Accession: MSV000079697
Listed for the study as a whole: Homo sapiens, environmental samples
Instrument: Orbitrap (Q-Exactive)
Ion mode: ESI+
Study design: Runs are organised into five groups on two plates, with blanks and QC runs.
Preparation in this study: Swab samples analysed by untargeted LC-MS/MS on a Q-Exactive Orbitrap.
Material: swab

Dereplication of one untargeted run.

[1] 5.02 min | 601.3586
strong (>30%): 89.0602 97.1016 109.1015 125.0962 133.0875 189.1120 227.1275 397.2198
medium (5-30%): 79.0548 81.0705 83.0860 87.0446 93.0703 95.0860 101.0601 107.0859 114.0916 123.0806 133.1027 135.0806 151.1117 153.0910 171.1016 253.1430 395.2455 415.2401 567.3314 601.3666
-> The ion is C31H53O11+. This ion alone may not settle the call.
Assigned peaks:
- m/z 79.0548 C6H7+
- m/z 81.0705 C6H9+
- m/z 83.0860 C6H11+
- m/z 87.0446 C4H7O2+
- m/z 89.0602 C4H9O2+
- m/z 93.0703 C7H9+
- m/z 95.0860 C7H11+
- m/z 97.1016 C7H13+
- m/z 101.0601 C5H9O2+
- m/z 107.0859 C8H11+
- m/z 109.1015 C8H13+
- m/z 123.0806 C8H11O+
- m/z 125.0962 C8H13O+
- m/z 151.1117 C10H15O+
- m/z 153.0910 C9H13O2+
- m/z 171.1016 C9H15O3+
- m/z 189.1120 C9H17O4+
- m/z 227.1275 C12H19O4+
- m/z 253.1430 C14H21O4+

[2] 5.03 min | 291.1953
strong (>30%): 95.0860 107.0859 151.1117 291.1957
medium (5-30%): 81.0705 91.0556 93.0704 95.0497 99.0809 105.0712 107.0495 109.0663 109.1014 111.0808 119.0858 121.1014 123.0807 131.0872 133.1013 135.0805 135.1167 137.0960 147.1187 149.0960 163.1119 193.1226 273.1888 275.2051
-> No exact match. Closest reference: FA 18:3;O2 ([M+H-H2O]+ 293.2111), shifted by -2.0157 (-H2). That gives C18H27O3+. The formula is firmer than the structure.
Assigned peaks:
- m/z 81.0705 C6H9+
- m/z 93.0704 C7H9+
- m/z 95.0497 C6H7O+
- m/z 95.0860 C7H11+
- m/z 107.0495 C7H7O+
- m/z 107.0859 C8H11+
- m/z 109.1014 C8H13+
- m/z 111.0808 C7H11O+
- m/z 119.0858 C9H11+
- m/z 121.1014 C9H13+
- m/z 123.0807 C8H11O+
- m/z 135.1167 C10H15+
- m/z 137.0960 C9H13O+
- m/z 149.0960 C10H13O+
- m/z 151.1117 C10H15O+
- m/z 163.1119 C11H15O+
- m/z 291.1957 C18H27O3+ precursor

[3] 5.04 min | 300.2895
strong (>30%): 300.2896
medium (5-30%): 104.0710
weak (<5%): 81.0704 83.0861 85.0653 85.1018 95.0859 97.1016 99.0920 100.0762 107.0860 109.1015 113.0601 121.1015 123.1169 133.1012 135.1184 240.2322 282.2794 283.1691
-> The ion is C18H38NO2+.
Assigned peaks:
- m/z 81.0704 C6H9+
- m/z 83.0861 C6H11+
- m/z 85.0653 C5H9O+
- m/z 85.1018 C6H13+
- m/z 95.0859 C7H11+
- m/z 97.1016 C7H13+
- m/z 100.0762 C5H10NO+
- m/z 104.0710 C4H10NO2+
- m/z 107.0860 C8H11+
- m/z 109.1015 C8H13+
- m/z 113.0601 C6H9O2+
- m/z 121.1015 C9H13+
- m/z 123.1169 C9H15+
- m/z 240.2322 C15H30NO+
- m/z 282.2794 C18H36NO+
- m/z 300.2896 C18H38NO2+ precursor

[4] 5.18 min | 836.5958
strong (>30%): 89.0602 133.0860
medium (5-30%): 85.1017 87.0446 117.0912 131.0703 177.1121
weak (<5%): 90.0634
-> C40H86NO16+; most likely C40H82O16 as [M+NH4]+. No structure assigned. Likely class: Organooxygen compounds.
Assigned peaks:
- m/z 85.1017 C6H13+
- m/z 87.0446 C4H7O2+
- m/z 89.0602 C4H9O2+
- m/z 117.0912 C6H13O2+
- m/z 131.0703 C6H11O3+
- m/z 177.1121 C8H17O4+
Structure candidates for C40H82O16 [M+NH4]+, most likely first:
- CCCCCCCCCCOCCOCCOCCOCCOCCOCCOCCOCCOCCOCCOCCOCCOCCOCCOCCO: 0.43
- other: 0.57

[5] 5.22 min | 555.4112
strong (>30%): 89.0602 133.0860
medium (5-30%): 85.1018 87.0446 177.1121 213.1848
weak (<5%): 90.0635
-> C28H59O10+; most likely C28H58O10 as [M+H]+. No structure assigned. Likely class: Organooxygen compounds.
Assigned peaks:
- m/z 85.1018 C6H13+
- m/z 87.0446 C4H7O2+
- m/z 89.0602 C4H9O2+
- m/z 177.1121 C8H17O4+
- m/z 213.1848 C13H25O2+
Structure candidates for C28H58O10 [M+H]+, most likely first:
- CCCCCCCCCCOCCOCCOCCOCCOCCOCCOCCOCCOCCO: 0.47
- CC(C)CCCCCCCOCCOCCOCCOCCOCCOCCOCCOCCOCCO: 0.05
- CCCCCCC(CCC)OCCOCCOCCOCCOCCOCCOCCOCCOCCO: 0.03
- other: 0.45

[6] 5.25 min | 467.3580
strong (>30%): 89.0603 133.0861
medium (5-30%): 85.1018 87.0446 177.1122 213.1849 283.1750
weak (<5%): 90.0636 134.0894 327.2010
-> C24H51O8+; most likely C24H50O8 as [M+H]+. No structure assigned. Likely class: Organooxygen compounds.
Assigned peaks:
- m/z 85.1018 C6H13+
- m/z 87.0446 C4H7O2+
- m/z 89.0603 C4H9O2+
- m/z 177.1122 C8H17O4+
- m/z 213.1849 C13H25O2+
- m/z 283.1750 C12H27O7+
- m/z 327.2010 C14H31O8+
Structure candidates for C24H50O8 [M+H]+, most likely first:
- CCCCCCCCCCOCCOCCOCCOCCOCCOCCOCCO: 0.47
- other: 0.53

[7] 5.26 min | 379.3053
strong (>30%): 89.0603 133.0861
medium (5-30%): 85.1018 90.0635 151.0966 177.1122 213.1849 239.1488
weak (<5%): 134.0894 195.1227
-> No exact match. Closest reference: Laureth-5, CCCCCCCCCCCCOCCOCCOCCOCCOCCO ([M+H]+ 407.3367), shifted by -28.0313 (-C2H4). That gives C20H42O6 ([M+H]+). Suggests C2H4 fewer (chain two carbons shorter). The scaffold is a hypothesis.
Assigned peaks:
- m/z 85.1018 C6H13+
- m/z 89.0603 C4H9O2+
- m/z 151.0966 C6H15O4+
- m/z 177.1122 C8H17O4+
- m/z 195.1227 C8H19O5+
- m/z 239.1488 C10H23O6+

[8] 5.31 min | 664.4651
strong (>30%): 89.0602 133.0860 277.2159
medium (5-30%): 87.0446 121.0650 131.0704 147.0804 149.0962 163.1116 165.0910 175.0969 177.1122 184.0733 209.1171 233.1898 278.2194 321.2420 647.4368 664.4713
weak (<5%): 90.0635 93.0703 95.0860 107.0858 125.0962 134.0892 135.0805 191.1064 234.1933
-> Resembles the [M+NH4]+ spectrum of Nonoxynol-9 (CCCCCCCCCc1ccc(OCCOCCOCCOCCOCCOCCOCCOCCOCCO)cc1, m/z 634.4525); the precursor differs by +CH2O. So [M+NH4]+ of C34H62O11. Treat the relationship as a lead only.
Assigned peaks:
- m/z 87.0446 C4H7O2+
- m/z 89.0602 C4H9O2+
- m/z 93.0703 C7H9+
- m/z 121.0650 C8H9O+
- m/z 131.0704 C6H11O3+
- m/z 147.0804 C10H11O+
- m/z 149.0962 C10H13O+
- m/z 163.1116 C11H15O+
- m/z 165.0910 C10H13O2+
- m/z 175.0969 C8H15O4+
- m/z 177.1122 C8H17O4+
- m/z 191.1064 C12H15O2+
- m/z 209.1171 C12H17O3+
- m/z 277.2159 C18H29O2+
- m/z 321.2420 C20H33O3+
- m/z 647.4368 C34H63O11+
- m/z 664.4713 C34H66NO11+ precursor

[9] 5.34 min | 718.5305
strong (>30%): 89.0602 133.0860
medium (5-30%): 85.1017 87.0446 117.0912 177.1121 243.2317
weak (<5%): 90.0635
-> C35H76NO13+; most likely C35H72O13 as [M+NH4]+. No structure assigned. Likely class: Organooxygen compounds.
Assigned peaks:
- m/z 85.1017 C6H13+
- m/z 87.0446 C4H7O2+
- m/z 89.0602 C4H9O2+
- m/z 117.0912 C6H13O2+
- m/z 177.1121 C8H17O4+
- m/z 243.2317 C15H31O2+
Structure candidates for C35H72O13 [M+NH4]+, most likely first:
- CCCCCCCCCCCOCCOCCOCCOCCOCCOCCOCCOCCOCCOCCOCCOCCO: 0.48
- other: 0.52

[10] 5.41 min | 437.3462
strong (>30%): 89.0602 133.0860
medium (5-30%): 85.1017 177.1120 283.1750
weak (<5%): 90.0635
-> C23H49O7+; most likely C23H48O7 as [M+H]+. No structure assigned. Likely class: Organooxygen compounds.
Assigned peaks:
- m/z 85.1017 C6H13+
- m/z 89.0602 C4H9O2+
- m/z 177.1120 C8H17O4+
- m/z 283.1750 C12H27O7+
Structure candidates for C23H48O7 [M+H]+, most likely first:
- CCCCCCCCCCCOCCOCCOCCOCCOCCOCCO: 0.56
- other: 0.44

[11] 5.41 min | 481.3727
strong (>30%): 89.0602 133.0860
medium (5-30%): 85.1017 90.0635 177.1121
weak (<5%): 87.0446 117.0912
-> The ion is C25H53O8+. Likely class: Organooxygen compounds.
Assigned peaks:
- m/z 85.1017 C6H13+
- m/z 87.0446 C4H7O2+
- m/z 89.0602 C4H9O2+
- m/z 117.0912 C6H13O2+
- m/z 177.1121 C8H17O4+

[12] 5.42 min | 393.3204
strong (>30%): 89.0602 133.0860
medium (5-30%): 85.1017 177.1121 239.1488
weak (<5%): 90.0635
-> The ion is C21H45O6+. Likely class: Organooxygen compounds.
Assigned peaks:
- m/z 85.1017 C6H13+
- m/z 239.1488 C10H23O6+

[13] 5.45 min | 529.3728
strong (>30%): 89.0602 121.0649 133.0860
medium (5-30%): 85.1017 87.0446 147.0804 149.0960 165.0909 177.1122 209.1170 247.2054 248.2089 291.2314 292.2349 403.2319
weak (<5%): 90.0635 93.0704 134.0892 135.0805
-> The ion is C29H53O8+.
Assigned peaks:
- m/z 85.1017 C6H13+
- m/z 87.0446 C4H7O2+
- m/z 93.0704 C7H9+
- m/z 121.0649 C8H9O+
- m/z 147.0804 C10H11O+
- m/z 149.0960 C10H13O+
- m/z 165.0909 C10H13O2+
- m/z 209.1170 C12H17O3+
- m/z 247.2054 C17H27O+
- m/z 291.2314 C19H31O2+
- m/z 403.2319 C20H35O8+

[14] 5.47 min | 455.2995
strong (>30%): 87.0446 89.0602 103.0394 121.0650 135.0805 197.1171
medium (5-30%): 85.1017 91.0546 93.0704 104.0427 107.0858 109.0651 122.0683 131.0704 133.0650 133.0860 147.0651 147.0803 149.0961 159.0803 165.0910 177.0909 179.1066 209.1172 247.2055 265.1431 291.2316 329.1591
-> C25H43O7+; most likely C25H42O7 as [M+H]+. No structure assigned.
Assigned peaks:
- m/z 85.1017 C6H13+
- m/z 87.0446 C4H7O2+
- m/z 91.0546 C7H7+
- m/z 93.0704 C7H9+
- m/z 103.0394 C4H7O3+
- m/z 107.0858 C8H11+
- m/z 109.0651 C7H9O+
- m/z 121.0650 C8H9O+
- m/z 131.0704 C6H11O3+
- m/z 133.0650 C9H9O+
- m/z 147.0651 C6H11O4+
- m/z 147.0803 C10H11O+
- m/z 149.0961 C10H13O+
- m/z 159.0803 C11H11O+
- m/z 165.0910 C10H13O2+
- m/z 177.0909 C11H13O2+
- m/z 179.1066 C11H15O2+
- m/z 197.1171 C11H17O3+
- m/z 209.1172 C12H17O3+
- m/z 247.2055 C17H27O+
- m/z 265.1431 C15H21O4+
- m/z 291.2316 C19H31O2+
- m/z 329.1591 C16H25O7+
Structure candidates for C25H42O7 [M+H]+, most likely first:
- CCCCCCCCCc1ccc(OCCOCCOCCOCCOCC(=O)O)cc1: 0.43
- CCC(C)CCC(CC)c1ccc(OCCOCCOCCOCCOCC(=O)O)cc1: 0.07
- other: 0.50

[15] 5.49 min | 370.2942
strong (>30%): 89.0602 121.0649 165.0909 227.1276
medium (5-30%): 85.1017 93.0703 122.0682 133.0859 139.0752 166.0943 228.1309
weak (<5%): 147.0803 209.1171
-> C21H40NO4+; most likely C21H36O4 as [M+NH4]+. No structure assigned. Likely class: Phenol ethers.
Assigned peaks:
- m/z 85.1017 C6H13+
- m/z 93.0703 C7H9+
- m/z 121.0649 C8H9O+
- m/z 139.0752 C8H11O2+
- m/z 147.0803 C10H11O+
- m/z 165.0909 C10H13O2+
- m/z 227.1276 C12H19O4+
Structure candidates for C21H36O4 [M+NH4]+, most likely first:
- CCCCCCC(C)(C)c1ccc(OCCOCCOCCO)cc1: 0.29
- other: 0.71

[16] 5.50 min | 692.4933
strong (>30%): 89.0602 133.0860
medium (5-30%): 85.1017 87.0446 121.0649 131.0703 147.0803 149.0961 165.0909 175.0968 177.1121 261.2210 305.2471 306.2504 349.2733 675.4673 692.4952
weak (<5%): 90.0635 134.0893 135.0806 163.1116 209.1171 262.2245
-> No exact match. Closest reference: Nonoxynol-9, CCCCCCCCCc1ccc(OCCOCCOCCOCCOCCOCCOCCOCCOCCO)cc1 ([M+NH4]+ 634.4525), shifted by +58.0419 (+C3H6O). That gives C36H66O11 ([M+NH4]+). The scaffold is a hypothesis.
Assigned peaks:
- m/z 85.1017 C6H13+
- m/z 87.0446 C4H7O2+
- m/z 89.0602 C4H9O2+
- m/z 121.0649 C8H9O+
- m/z 131.0703 C6H11O3+
- m/z 147.0803 C10H11O+
- m/z 149.0961 C10H13O+
- m/z 163.1116 C11H15O+
- m/z 165.0909 C10H13O2+
- m/z 175.0968 C8H15O4+
- m/z 177.1121 C8H17O4+
- m/z 209.1171 C12H17O3+
- m/z 305.2471 C20H33O2+
- m/z 349.2733 C22H37O3+
- m/z 675.4673 C36H67O11+
- m/z 692.4952 C36H70NO11+ precursor

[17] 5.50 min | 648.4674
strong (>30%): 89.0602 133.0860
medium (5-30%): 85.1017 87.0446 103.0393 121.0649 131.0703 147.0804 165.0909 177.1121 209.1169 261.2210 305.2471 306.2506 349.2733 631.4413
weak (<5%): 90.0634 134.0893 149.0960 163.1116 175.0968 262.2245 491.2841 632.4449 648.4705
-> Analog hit: Nonoxynol-9 | CCCCCCCCCc1ccc(OCCOCCOCCOCCOCCOCCOCCOCCOCCO)cc1 | [M+NH4]+ | delta +14.0157 | +CH2. So [M+NH4]+ of C34H62O10. Probably one more CH2 (methylated form or homolog); the site is not known. The scaffold is a hypothesis.
Assigned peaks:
- m/z 85.1017 C6H13+
- m/z 87.0446 C4H7O2+
- m/z 121.0649 C8H9O+
- m/z 131.0703 C6H11O3+
- m/z 147.0804 C10H11O+
- m/z 149.0960 C10H13O+
- m/z 163.1116 C11H15O+
- m/z 165.0909 C10H13O2+
- m/z 175.0968 C8H15O4+
- m/z 209.1169 C12H17O3+
- m/z 261.2210 C18H29O+
- m/z 305.2471 C20H33O2+
- m/z 349.2733 C22H37O3+
- m/z 491.2841 C24H43O10+
- m/z 631.4413 C34H63O10+
- m/z 648.4705 C34H66NO10+ precursor

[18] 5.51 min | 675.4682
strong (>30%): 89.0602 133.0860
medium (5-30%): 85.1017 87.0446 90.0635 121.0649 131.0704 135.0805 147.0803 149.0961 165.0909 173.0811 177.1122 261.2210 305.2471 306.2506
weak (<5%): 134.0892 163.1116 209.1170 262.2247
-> The ion is C36H67O11+.
Assigned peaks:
- m/z 85.1017 C6H13+
- m/z 87.0446 C4H7O2+
- m/z 89.0602 C4H9O2+
- m/z 121.0649 C8H9O+
- m/z 131.0704 C6H11O3+
- m/z 147.0803 C10H11O+
- m/z 149.0961 C10H13O+
- m/z 163.1116 C11H15O+
- m/z 165.0909 C10H13O2+
- m/z 173.0811 C8H13O4+
- m/z 177.1122 C8H17O4+
- m/z 209.1170 C12H17O3+
- m/z 261.2210 C18H29O+
- m/z 305.2471 C20H33O2+

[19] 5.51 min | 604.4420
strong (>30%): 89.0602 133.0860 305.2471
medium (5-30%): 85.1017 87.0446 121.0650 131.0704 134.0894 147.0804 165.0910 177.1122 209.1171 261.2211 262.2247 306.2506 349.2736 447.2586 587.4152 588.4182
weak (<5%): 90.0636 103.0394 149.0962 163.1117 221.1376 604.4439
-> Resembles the [M+NH4]+ spectrum of Nonoxynol-9 (CCCCCCCCCc1ccc(OCCOCCOCCOCCOCCOCCOCCOCCOCCO)cc1, m/z 634.4525); the precursor differs by -CH2O. That gives C32H58O9 ([M+NH4]+). The scaffold is a hypothesis.
Assigned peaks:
- m/z 85.1017 C6H13+
- m/z 87.0446 C4H7O2+
- m/z 121.0650 C8H9O+
- m/z 131.0704 C6H11O3+
- m/z 147.0804 C10H11O+
- m/z 149.0962 C10H13O+
- m/z 163.1117 C11H15O+
- m/z 165.0910 C10H13O2+
- m/z 209.1171 C12H17O3+
- m/z 261.2211 C18H29O+
- m/z 305.2471 C20H33O2+
- m/z 587.4152 C32H59O9+
- m/z 604.4439 C32H62NO9+ precursor

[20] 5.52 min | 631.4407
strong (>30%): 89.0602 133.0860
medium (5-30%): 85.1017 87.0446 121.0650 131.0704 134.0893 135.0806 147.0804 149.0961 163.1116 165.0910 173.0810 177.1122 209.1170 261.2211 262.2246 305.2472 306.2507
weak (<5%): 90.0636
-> The ion is C34H63O10+.
Assigned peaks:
- m/z 85.1017 C6H13+
- m/z 87.0446 C4H7O2+
- m/z 121.0650 C8H9O+
- m/z 131.0704 C6H11O3+
- m/z 147.0804 C10H11O+
- m/z 149.0961 C10H13O+
- m/z 163.1116 C11H15O+
- m/z 165.0910 C10H13O2+
- m/z 173.0810 C8H13O4+
- m/z 209.1170 C12H17O3+
- m/z 261.2211 C18H29O+
- m/z 305.2472 C20H33O2+
